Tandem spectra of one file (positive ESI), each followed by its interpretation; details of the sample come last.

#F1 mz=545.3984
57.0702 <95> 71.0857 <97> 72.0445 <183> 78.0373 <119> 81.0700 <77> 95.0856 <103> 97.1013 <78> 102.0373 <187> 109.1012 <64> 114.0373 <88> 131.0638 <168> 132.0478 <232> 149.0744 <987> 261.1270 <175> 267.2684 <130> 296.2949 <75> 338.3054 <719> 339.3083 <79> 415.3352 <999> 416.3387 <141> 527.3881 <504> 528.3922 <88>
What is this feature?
Ion C29H57N2O5S+, likely [M+H]+ of C29H56N2O5S; structure open. Class: Fatty Acyls. RT 8.7 min.
Peak assignments: 527.3881: C29H55N2O4S+ (H2O lost); 415.3352: C23H47N2O2S+ (C6H10O3 lost); 338.3054: C21H40NO2+; 296.2949: C19H38NO+; 267.2684: C18H35O+; 149.0744: C5H13N2OS+; 132.0478: C5H10NOS+; 131.0638: C5H11N2S+; 114.0373: C5H8NS+; 109.1012: C8H13+; 102.0373: C4H8NS+; 97.1013: C7H13+; 95.0856: C7H11+; 81.0700: C6H9+; 78.0373: C2H8NS+; 72.0445: C3H6NO+; 71.0857: C5H11+; 57.0702: C4H9+
Ranked candidates for C29H56N2O5S [M+H]+: CCCCCCCCCCCCCCCCCC(=O)SCCNC(=O)CCNC(=O)C(O)C(C)(C)CO (in silico), p=21%; something else, p=79%

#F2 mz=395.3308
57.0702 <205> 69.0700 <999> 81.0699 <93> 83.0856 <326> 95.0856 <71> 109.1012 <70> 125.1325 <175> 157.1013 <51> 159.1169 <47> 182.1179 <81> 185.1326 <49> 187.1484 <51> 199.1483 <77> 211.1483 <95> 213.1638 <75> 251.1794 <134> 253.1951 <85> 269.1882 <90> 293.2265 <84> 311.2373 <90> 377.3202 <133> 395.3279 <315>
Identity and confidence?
Ion C28H43O+, likely [M+H]+ of C28H42O; structure open. Class: Steroids and steroid derivatives. RT 8.9 min.
Peak assignments: 395.3279: precursor; 377.3202: C28H41+ (H2O lost); 311.2373: C22H31O+ (C6H12 lost); 293.2265: C22H29+ (C6H14O lost); 253.1951: C19H25+ (C9H18O lost); 251.1794: C19H23+ (C9H20O lost); 213.1638: C16H21+ (C12H22O lost); 211.1483: C16H19+ (C12H24O lost); 199.1483: C15H19+ (C13H24O lost); 187.1484: C14H19+; 185.1326: C14H17+; 159.1169: C12H15+; 157.1013: C12H13+; 125.1325: C9H17+; 109.1012: C8H13+; 95.0856: C7H11+; 83.0856: C6H11+; 81.0699: C6H9+; 69.0700: C5H9+; 57.0702: C4H9+
Ranked candidates: CC(C)C(C)C=CC(C)C1CC=C2C3=C(CCC21C)C1(C)CCC(O)CC1=CC3 as [M+H]+, p=34%; Cerevisterol, CC(C)C(C)C=CC(C)C1CCC2C3=CC(O)C4(O)CC(O)CCC4(C)C3CCC21C as [M+H-2H2O]+, p=14%; something else, p=52%

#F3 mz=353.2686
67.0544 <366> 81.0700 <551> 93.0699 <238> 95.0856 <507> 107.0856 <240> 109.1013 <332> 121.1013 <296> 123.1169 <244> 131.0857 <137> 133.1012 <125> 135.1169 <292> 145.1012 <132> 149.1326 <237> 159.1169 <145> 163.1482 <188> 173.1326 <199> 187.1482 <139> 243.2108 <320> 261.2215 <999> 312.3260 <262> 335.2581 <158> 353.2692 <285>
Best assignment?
Ion formula C21H37O4+; adduct and structure open. Class: Fatty Acyls. RT 8.9 min.
Peak assignments: 353.2692: precursor; 335.2581: C21H35O3+ (H2O lost); 261.2215: C18H29O+ (C3H8O3 lost); 243.2108: C18H27+ (C3H10O4 lost); 187.1482: C14H19+ (C7H18O4 lost); 173.1326: C13H17+ (C8H20O4 lost); 163.1482: C12H19+ (C9H18O4 lost); 159.1169: C12H15+ (C9H22O4 lost); 149.1326: C11H17+; 145.1012: C11H13+; 135.1169: C10H15+; 133.1012: C10H13+; 131.0857: C10H11+; 123.1169: C9H15+; 121.1013: C9H13+; 109.1013: C8H13+; 107.0856: C8H11+; 95.0856: C7H11+; 93.0699: C7H9+; 81.0700: C6H9+; 67.0544: C5H7+

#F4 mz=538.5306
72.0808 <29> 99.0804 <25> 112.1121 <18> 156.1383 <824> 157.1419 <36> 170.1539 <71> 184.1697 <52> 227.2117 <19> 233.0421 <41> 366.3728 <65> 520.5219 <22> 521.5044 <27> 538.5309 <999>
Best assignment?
Ion C33H68N3O2+, likely [M+H]+ of C33H67N3O2; structure open. Class: Fatty Acyls. RT 8.5 min.
Peak assignments: 538.5309: precursor; 366.3728: C24H48NO+ (C9H20N2O lost); 184.1697: C11H22NO+; 170.1539: C10H20NO+; 156.1383: C9H18NO+

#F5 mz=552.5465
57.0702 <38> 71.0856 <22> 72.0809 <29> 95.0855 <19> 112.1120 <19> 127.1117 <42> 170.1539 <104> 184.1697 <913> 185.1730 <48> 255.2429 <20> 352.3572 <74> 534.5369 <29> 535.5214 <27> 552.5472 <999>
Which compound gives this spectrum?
Ion C34H70N3O2+, likely [M+H]+ of C34H69N3O2; structure open. Class: Fatty Acyls. RT 8.8 min.
Peak assignments: 552.5472: precursor; 352.3572: C23H46NO+; 184.1697: C11H22NO+; 170.1539: C10H20NO+; 127.1117: C8H15O+; 57.0702: C4H9+

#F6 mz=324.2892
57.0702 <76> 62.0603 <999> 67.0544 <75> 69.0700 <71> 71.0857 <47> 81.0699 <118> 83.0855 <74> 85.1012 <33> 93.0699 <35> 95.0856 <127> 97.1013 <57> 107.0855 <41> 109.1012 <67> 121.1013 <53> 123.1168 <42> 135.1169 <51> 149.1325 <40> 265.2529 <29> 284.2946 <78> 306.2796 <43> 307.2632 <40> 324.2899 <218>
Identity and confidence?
[M+H]+ of NAE 18:2, C20H37NO2. RT 9.0 min.
Peak assignments: 324.2899: precursor; 306.2796: C20H36NO+ (H2O lost); 149.1325: C11H17+ (C9H21NO2 lost); 135.1169: C10H15+ (C10H23NO2 lost); 123.1168: C9H15+; 121.1013: C9H13+; 109.1012: C8H13+; 107.0855: C8H11+; 97.1013: C7H13+; 95.0856: C7H11+; 83.0855: C6H11+; 81.0699: C6H9+; 71.0857: C5H11+; 69.0700: C5H9+; 67.0544: C5H7+; 62.0603: C2H8NO+; 57.0702: C4H9+

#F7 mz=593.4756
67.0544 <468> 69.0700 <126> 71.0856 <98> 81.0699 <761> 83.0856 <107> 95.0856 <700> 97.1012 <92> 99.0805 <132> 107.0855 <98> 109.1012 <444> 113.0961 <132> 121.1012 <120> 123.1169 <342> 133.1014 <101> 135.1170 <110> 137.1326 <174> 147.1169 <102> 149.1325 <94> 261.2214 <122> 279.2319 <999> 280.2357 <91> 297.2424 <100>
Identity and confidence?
Ion formula C36H65O6+; adduct and structure open. RT 8.8 min.
Peak assignments: 297.2424: C18H33O3+; 279.2319: C18H31O2+; 261.2214: C18H29O+; 149.1325: C11H17+; 147.1169: C11H15+; 137.1326: C10H17+; 135.1170: C10H15+; 133.1014: C10H13+; 123.1169: C9H15+; 121.1012: C9H13+; 113.0961: C7H13O+; 109.1012: C8H13+; 107.0855: C8H11+; 99.0805: C6H11O+; 97.1012: C7H13+; 95.0856: C7H11+; 83.0856: C6H11+; 81.0699: C6H9+; 71.0856: C5H11+; 69.0700: C5H9+; 67.0544: C5H7+

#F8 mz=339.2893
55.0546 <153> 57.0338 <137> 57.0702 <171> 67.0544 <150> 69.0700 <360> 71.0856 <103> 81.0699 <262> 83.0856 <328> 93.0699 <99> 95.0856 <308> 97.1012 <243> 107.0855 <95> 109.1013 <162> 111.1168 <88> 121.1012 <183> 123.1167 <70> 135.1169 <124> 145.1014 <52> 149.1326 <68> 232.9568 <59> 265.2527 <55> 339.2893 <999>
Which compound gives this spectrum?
Ion C21H39O3+, likely [M+H-H2O]+ of C21H40O4; structure open. RT 8.7 min.
Peak assignments: 339.2893: precursor; 265.2527: C18H33O+ (C3H6O2 lost); 149.1326: C11H17+ (C10H22O3 lost); 145.1014: C11H13+ (C10H26O3 lost); 135.1169: C10H15+; 123.1167: C9H15+; 121.1012: C9H13+; 111.1168: C8H15+; 109.1013: C8H13+; 107.0855: C8H11+; 97.1012: C7H13+; 95.0856: C7H11+; 93.0699: C7H9+; 83.0856: C6H11+; 81.0699: C6H9+; 71.0856: C5H11+; 69.0700: C5H9+; 67.0544: C5H7+; 57.0702: C4H9+; 57.0338: C3H5O+; 55.0546: C4H7+

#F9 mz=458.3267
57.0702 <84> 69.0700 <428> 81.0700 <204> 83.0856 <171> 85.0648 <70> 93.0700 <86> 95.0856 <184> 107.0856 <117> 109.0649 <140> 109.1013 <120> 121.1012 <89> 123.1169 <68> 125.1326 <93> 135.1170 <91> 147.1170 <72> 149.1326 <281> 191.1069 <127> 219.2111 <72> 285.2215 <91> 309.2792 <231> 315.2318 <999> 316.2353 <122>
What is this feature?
Ion formula C28H44NO4+; adduct and structure open. RT 8.5 min.
Peak assignments: 315.2318: C21H31O2+ (C7H13NO2 lost); 309.2792: C20H37O2+ (C8H7NO2 lost); 285.2215: C20H29O+ (C8H15NO3 lost); 219.2111: C16H27+; 191.1069: C12H15O2+; 149.1326: C11H17+; 147.1170: C11H15+; 135.1170: C10H15+; 125.1326: C9H17+; 123.1169: C9H15+; 121.1012: C9H13+; 109.1013: C8H13+; 109.0649: C7H9O+; 107.0856: C8H11+; 95.0856: C7H11+; 93.0700: C7H9+; 85.0648: C5H9O+; 83.0856: C6H11+; 81.0700: C6H9+; 69.0700: C5H9+; 57.0702: C4H9+

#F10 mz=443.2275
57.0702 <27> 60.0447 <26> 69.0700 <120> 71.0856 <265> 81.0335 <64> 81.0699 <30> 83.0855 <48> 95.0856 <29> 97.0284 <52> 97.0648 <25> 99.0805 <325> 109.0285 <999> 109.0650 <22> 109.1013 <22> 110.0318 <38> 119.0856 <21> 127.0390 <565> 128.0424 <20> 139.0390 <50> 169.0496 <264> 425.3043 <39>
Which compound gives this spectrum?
Ion formula C22H35O9+; adduct and structure open. RT 8.6 min.
Peak assignments: 169.0496: C8H9O4+; 139.0390: C7H7O3+; 127.0390: C6H7O3+; 109.0285: C6H5O2+; 99.0805: C6H11O+; 97.0284: C5H5O2+; 83.0855: C6H11+; 81.0335: C5H5O+; 71.0856: C5H11+; 69.0700: C5H9+

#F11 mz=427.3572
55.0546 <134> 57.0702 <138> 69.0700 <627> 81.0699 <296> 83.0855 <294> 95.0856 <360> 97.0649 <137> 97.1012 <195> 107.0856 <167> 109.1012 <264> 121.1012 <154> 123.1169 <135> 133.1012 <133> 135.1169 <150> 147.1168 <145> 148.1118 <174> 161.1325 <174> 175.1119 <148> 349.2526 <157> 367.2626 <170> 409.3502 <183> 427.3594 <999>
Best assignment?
Ion C29H47O2+, likely [M+H]+ of C29H46O2; structure open. Class: Steroids and steroid derivatives. RT 9.0 min.
Peak assignments: 427.3594: precursor; 175.1119: C12H15O+; 161.1325: C12H17+; 147.1168: C11H15+; 135.1169: C10H15+; 133.1012: C10H13+; 123.1169: C9H15+; 121.1012: C9H13+; 109.1012: C8H13+; 107.0856: C8H11+; 97.1012: C7H13+; 97.0649: C6H9O+; 95.0856: C7H11+; 83.0855: C6H11+; 81.0699: C6H9+; 69.0700: C5H9+; 57.0702: C4H9+; 55.0546: C4H7+

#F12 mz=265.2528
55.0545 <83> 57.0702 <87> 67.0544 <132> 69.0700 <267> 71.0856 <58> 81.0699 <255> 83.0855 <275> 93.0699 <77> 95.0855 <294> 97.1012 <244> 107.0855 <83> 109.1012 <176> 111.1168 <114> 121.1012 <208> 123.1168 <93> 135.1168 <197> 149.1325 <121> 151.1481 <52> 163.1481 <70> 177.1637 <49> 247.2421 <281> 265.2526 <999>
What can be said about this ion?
FA 18:1, C18H34O2, [M+H-H2O]+ (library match). RT 8.5 min.
Peak assignments: 265.2526: precursor; 247.2421: C18H31+ (H2O lost); 177.1637: C13H21+ (C5H12O lost); 163.1481: C12H19+ (C6H14O lost); 151.1481: C11H19+ (C7H14O lost); 149.1325: C11H17+ (C7H16O lost); 135.1168: C10H15+ (C8H18O lost); 123.1168: C9H15+ (C9H18O lost); 121.1012: C9H13+ (C9H20O lost); 111.1168: C8H15+ (C10H18O lost); 109.1012: C8H13+ (C10H20O lost); 107.0855: C8H11+ (C10H22O lost); 97.1012: C7H13+ (C11H20O lost); 95.0855: C7H11+ (C11H22O lost); 93.0699: C7H9+ (C11H24O lost); 83.0855: C6H11+ (C12H22O lost); 81.0699: C6H9+ (C12H24O lost); 71.0856: C5H11+ (C13H22O lost); 69.0700: C5H9+ (C13H24O lost); 67.0544: C5H7+ (C13H26O lost); 57.0702: C4H9+; 55.0545: C4H7+

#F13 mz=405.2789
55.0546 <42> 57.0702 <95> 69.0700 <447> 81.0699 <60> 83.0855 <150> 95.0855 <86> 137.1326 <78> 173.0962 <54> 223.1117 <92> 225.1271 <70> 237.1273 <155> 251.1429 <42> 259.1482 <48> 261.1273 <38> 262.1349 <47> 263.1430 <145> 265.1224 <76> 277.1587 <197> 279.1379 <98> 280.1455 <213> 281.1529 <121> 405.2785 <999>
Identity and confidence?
Best ion formula, uncertain: C28H37O2+. RT 8.5 min.
Peak assignments: 405.2785: precursor; 281.1529: C19H21O2+ (C9H16 lost); 280.1455: C19H20O2+•; 279.1379: C19H19O2+ (C9H18 lost); 277.1587: C20H21O+ (C8H16O lost); 265.1224: C18H17O2+ (C10H20 lost); 263.1430: C19H19O+ (C9H18O lost); 262.1349: C19H18O+•; 261.1273: C19H17O+ (C9H20O lost); 259.1482: C20H19+ (C8H18O2 lost); 251.1429: C18H19O+ (C10H18O lost); 237.1273: C17H17O+ (C11H20O lost); 225.1271: C16H17O+ (C12H20O lost); 223.1117: C16H15O+ (C12H22O lost); 173.0962: C12H13O+; 137.1326: C10H17+; 95.0855: C7H11+; 83.0855: C6H11+; 81.0699: C6H9+; 69.0700: C5H9+; 57.0702: C4H9+; 55.0546: C4H7+

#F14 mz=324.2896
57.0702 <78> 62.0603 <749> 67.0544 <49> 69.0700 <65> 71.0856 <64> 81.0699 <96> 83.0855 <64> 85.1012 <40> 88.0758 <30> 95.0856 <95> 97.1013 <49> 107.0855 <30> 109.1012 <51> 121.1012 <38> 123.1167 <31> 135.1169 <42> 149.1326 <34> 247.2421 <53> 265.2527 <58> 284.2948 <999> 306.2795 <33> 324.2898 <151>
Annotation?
[M+H]+ of NAE 18:2, C20H37NO2 (rule-based lipid annotation). RT 8.7 min.
Peak assignments: 324.2898: precursor; 265.2527: C18H33O+ (C2H5NO lost); 247.2421: C18H31+ (C2H7NO2 lost); 135.1169: C10H15+ (C10H23NO2 lost); 109.1012: C8H13+; 97.1013: C7H13+; 95.0856: C7H11+; 83.0855: C6H11+; 81.0699: C6H9+; 71.0856: C5H11+; 69.0700: C5H9+; 67.0544: C5H7+; 62.0603: C2H8NO+; 57.0702: C4H9+

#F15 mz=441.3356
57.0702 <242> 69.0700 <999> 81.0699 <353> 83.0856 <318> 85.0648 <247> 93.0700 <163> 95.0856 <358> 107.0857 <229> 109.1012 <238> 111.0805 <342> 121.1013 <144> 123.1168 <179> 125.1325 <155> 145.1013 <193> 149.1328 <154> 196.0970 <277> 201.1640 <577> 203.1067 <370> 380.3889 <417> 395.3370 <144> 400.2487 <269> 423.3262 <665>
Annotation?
Ion formula C29H45O3+; adduct and structure open. RT 8.8 min.
Peak assignments: 423.3262: C29H43O2+ (H2O lost); 203.1067: C13H15O2+; 201.1640: C15H21+; 149.1328: C11H17+; 145.1013: C11H13+; 125.1325: C9H17+; 123.1168: C9H15+; 121.1013: C9H13+; 111.0805: C7H11O+; 109.1012: C8H13+; 107.0857: C8H11+; 95.0856: C7H11+; 93.0700: C7H9+; 85.0648: C5H9O+; 83.0856: C6H11+; 81.0699: C6H9+; 69.0700: C5H9+; 57.0702: C4H9+

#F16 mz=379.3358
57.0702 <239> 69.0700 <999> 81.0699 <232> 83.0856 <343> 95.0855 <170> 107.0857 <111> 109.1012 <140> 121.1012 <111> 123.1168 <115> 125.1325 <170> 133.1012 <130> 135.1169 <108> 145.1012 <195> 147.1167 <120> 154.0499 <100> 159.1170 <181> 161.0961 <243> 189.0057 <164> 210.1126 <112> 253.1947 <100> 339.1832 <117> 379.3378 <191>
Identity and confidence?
Ion formula C28H43+; adduct and structure open. Class: Steroids and steroid derivatives. RT 8.6 min.
Peak assignments: 379.3378: precursor; 253.1947: C19H25+ (C9H18 lost); 159.1170: C12H15+; 147.1167: C11H15+; 145.1012: C11H13+; 135.1169: C10H15+; 133.1012: C10H13+; 125.1325: C9H17+; 123.1168: C9H15+; 121.1012: C9H13+; 109.1012: C8H13+; 107.0857: C8H11+; 95.0855: C7H11+; 83.0856: C6H11+; 81.0699: C6H9+; 69.0700: C5H9+; 57.0702: C4H9+
Ranked candidates: Ergosterol, CC(C)C(C)C=CC(C)C1CCC2C3=CC=C4CC(O)CCC4(C)C3CCC21C as [M+H-H2O]+, p=26%; CC(C)C(C)C=CC(C)C1CCC2C3C(O)C=C4CC(O)CCC4(C)C3CCC12C as [M+H-2H2O]+, p=8%; CC1=C(C=CC2=CCCC3(C)C2CCC3C(C)C=CC(C)C(C)C)CC(O)CC1 as [M+H-H2O]+, p=4%; ergosta-7,22-diene-3beta,6beta-diol, CC(C)C(C)C=CC(C)C1CCC2C3=CC(O)C4CC(O)CCC4(C)C3CCC21C as [M+H-2H2O]+, p=3%; something else, p=59%

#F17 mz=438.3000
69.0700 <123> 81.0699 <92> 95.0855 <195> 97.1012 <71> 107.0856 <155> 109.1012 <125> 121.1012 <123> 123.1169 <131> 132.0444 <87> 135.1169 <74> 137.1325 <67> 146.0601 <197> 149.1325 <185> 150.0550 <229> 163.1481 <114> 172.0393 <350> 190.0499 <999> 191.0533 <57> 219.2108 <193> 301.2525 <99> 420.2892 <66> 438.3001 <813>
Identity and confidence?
Ion C28H40NO3+, likely [M+H]+ of C28H39NO3; structure open. RT 8.8 min.
Peak assignments: 438.3001: precursor; 420.2892: C28H38NO2+ (H2O lost); 301.2525: C21H33O+ (C7H7NO2 lost); 219.2108: C16H27+; 190.0499: C10H8NO3+; 172.0393: C10H6NO2+; 163.1481: C12H19+; 150.0550: C8H8NO2+; 149.1325: C11H17+; 146.0601: C9H8NO+; 137.1325: C10H17+; 135.1169: C10H15+; 132.0444: C8H6NO+; 123.1169: C9H15+; 121.1012: C9H13+; 109.1012: C8H13+; 107.0856: C8H11+; 97.1012: C7H13+; 95.0855: C7H11+; 81.0699: C6H9+; 69.0700: C5H9+

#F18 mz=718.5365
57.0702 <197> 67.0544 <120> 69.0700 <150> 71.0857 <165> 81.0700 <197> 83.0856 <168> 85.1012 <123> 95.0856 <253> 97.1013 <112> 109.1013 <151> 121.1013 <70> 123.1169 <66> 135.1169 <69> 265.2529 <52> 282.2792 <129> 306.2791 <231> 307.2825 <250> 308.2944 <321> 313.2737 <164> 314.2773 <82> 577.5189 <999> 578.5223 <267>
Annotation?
phosphatidylethanolamine; PE 34:1; C39H76NO8P; [M+H]+. RT 8.7 min.
Peak assignments: 577.5189: C37H69O4+ (C2H8NO4P lost); 313.2737: C19H37O3+; 308.2944: C20H38NO+; 306.2791: C20H36NO+; 282.2792: C18H36NO+; 265.2529: C18H33O+; 135.1169: C10H15+; 123.1169: C9H15+; 121.1013: C9H13+; 109.1013: C8H13+; 97.1013: C7H13+; 95.0856: C7H11+; 85.1012: C6H13+; 83.0856: C6H11+; 81.0700: C6H9+; 71.0857: C5H11+; 69.0700: C5H9+; 67.0544: C5H7+; 57.0702: C4H9+

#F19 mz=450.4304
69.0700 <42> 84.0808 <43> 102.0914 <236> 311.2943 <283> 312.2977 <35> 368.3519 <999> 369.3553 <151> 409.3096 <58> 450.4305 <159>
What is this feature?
Ion formula C29H56NO2+; adduct and structure open. RT 8.6 min.
Peak assignments: 450.4305: precursor; 368.3519: C23H46NO2+ (C6H10 lost); 311.2943: C20H39O2+ (C9H17N lost); 102.0914: C5H12NO+; 84.0808: C5H10N+; 69.0700: C5H9+

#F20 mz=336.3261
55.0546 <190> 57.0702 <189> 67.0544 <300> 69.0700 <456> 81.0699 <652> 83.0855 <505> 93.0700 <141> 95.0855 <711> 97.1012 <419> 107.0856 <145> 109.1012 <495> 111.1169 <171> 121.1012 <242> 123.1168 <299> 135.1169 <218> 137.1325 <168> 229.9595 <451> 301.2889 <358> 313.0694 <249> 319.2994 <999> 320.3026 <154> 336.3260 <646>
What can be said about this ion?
Ion C22H42NO+, likely [M+H]+ of C22H41NO; structure open. RT 8.8 min.
Peak assignments: 336.3260: precursor; 319.2994: C22H39O+ (NH3 lost); 301.2889: C22H37+ (H2O + NH3 lost); 137.1325: C10H17+ (C12H25NO lost); 135.1169: C10H15+; 123.1168: C9H15+; 121.1012: C9H13+; 111.1169: C8H15+; 109.1012: C8H13+; 107.0856: C8H11+; 97.1012: C7H13+; 95.0855: C7H11+; 93.0700: C7H9+; 83.0855: C6H11+; 81.0699: C6H9+; 69.0700: C5H9+; 67.0544: C5H7+; 57.0702: C4H9+; 55.0546: C4H7+

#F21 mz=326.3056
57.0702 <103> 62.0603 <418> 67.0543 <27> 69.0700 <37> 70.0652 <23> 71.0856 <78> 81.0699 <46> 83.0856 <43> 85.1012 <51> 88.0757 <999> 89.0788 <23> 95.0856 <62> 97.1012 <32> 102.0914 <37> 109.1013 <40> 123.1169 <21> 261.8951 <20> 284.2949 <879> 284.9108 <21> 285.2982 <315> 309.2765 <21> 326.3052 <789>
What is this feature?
Fragments are those of a N-acylethanolamine. Mass fits NAE 18:1, C20H39NO2, as [M+H]+. Double-bond position and branching are not determined. RT 8.5 min.
Peak assignments: 326.3052: precursor; 284.2949: C18H38NO+ (C2H2O lost); 109.1013: C8H13+; 95.0856: C7H11+; 88.0757: C4H10NO+; 85.1012: C6H13+; 83.0856: C6H11+; 81.0699: C6H9+; 71.0856: C5H11+; 62.0603: C2H8NO+; 57.0702: C4H9+

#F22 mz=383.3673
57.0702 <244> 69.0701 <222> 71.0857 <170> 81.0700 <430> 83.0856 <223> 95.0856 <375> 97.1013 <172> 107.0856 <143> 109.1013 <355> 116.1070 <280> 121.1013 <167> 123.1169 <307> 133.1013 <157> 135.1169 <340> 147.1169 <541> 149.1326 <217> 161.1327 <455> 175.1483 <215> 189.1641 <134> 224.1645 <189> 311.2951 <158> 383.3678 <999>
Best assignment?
Ion formula C28H47+; adduct and structure open. Class: Steroids and steroid derivatives. RT 8.9 min.
Peak assignments: 383.3678: precursor; 189.1641: C14H21+ (C14H26 lost); 175.1483: C13H19+; 161.1327: C12H17+; 149.1326: C11H17+; 147.1169: C11H15+; 135.1169: C10H15+; 133.1013: C10H13+; 123.1169: C9H15+; 121.1013: C9H13+; 109.1013: C8H13+; 107.0856: C8H11+; 97.1013: C7H13+; 95.0856: C7H11+; 83.0856: C6H11+; 81.0700: C6H9+; 71.0857: C5H11+; 69.0701: C5H9+; 57.0702: C4H9+
Ranked candidates: Campesterol, CC(C)C(C)CCC(C)C1CCC2C3CC=C4CC(O)CCC4(C)C3CCC12C as [M+H-H2O]+, p=26%; 6alpha-hydroxycampestanol, CC(C)C(C)CCC(C)C1CCC2C3CC(O)C4CC(O)CCC4(C)C3CCC12C as [M+H-2H2O]+, p=4%; something else, p=70%

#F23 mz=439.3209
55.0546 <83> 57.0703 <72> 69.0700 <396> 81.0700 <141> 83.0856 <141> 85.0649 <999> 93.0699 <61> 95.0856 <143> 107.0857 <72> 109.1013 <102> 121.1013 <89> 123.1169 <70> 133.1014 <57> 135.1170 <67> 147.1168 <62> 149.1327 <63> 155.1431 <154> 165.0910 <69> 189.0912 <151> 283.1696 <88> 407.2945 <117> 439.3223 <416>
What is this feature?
Ion formula C29H43O3+; adduct and structure open. RT 8.6 min.
Peak assignments: 439.3223: precursor; 407.2945: C28H39O2+ (CH4O lost); 283.1696: C19H23O2+ (C10H20O lost); 189.0912: C12H13O2+; 165.0910: C10H13O2+; 155.1431: C10H19O+; 149.1327: C11H17+; 147.1168: C11H15+; 135.1170: C10H15+; 133.1014: C10H13+; 123.1169: C9H15+; 121.1013: C9H13+; 109.1013: C8H13+; 107.0857: C8H11+; 95.0856: C7H11+; 93.0699: C7H9+; 85.0649: C5H9O+; 83.0856: C6H11+; 81.0700: C6H9+; 69.0700: C5H9+; 57.0703: C4H9+; 55.0546: C4H7+

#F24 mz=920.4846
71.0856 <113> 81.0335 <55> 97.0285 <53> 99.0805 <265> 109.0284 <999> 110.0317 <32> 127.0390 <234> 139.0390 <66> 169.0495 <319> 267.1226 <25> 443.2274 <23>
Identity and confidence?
Ion C44H74NO19+, likely [M+NH4]+ of C44H70O19; structure open. Class: Saccharolipids. RT 8.9 min.
Peak assignments: 169.0495: C8H9O4+; 139.0390: C7H7O3+; 127.0390: C6H7O3+; 109.0284: C6H5O2+; 99.0805: C6H11O+; 97.0285: C5H5O2+; 81.0335: C5H5O+; 71.0856: C5H11+

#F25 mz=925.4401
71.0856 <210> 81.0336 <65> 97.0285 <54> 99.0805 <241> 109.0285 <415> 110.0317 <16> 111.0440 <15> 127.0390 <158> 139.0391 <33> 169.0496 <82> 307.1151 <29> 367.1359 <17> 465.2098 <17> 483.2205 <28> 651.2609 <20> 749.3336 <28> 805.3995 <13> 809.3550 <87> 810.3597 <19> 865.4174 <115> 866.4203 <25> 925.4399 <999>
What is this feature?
Ion C44H70NaO19+, likely [M+Na]+ of C44H70O19; structure open. RT 8.9 min.
Peak assignments: 925.4399: precursor; 865.4174: C42H66NaO17+ (C2H4O2 lost); 809.3550: C38H58NaO17+ (C6H12O2 lost); 749.3336: C36H54NaO15+ (C8H16O4 lost); 651.2609: C30H44NaO14+; 483.2205: C22H36NaO10+; 465.2098: C22H34NaO9+; 367.1359: C16H24NaO8+; 307.1151: C14H20NaO6+; 169.0496: C8H9O4+; 139.0391: C7H7O3+; 127.0390: C6H7O3+; 109.0285: C6H5O2+; 99.0805: C6H11O+; 97.0285: C5H5O2+; 81.0336: C5H5O+; 71.0856: C5H11+

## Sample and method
Organism or sample type: Alternaria
Mass spectrometer: Q Exactive
Preparation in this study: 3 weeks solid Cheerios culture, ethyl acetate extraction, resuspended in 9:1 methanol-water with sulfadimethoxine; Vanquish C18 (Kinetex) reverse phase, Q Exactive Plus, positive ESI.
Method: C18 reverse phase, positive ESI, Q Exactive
Time: 3 weeks
Extract: ethyl acetate
Material: fungal culture extract
Project: Chemical and Genetic Fungal Diversity
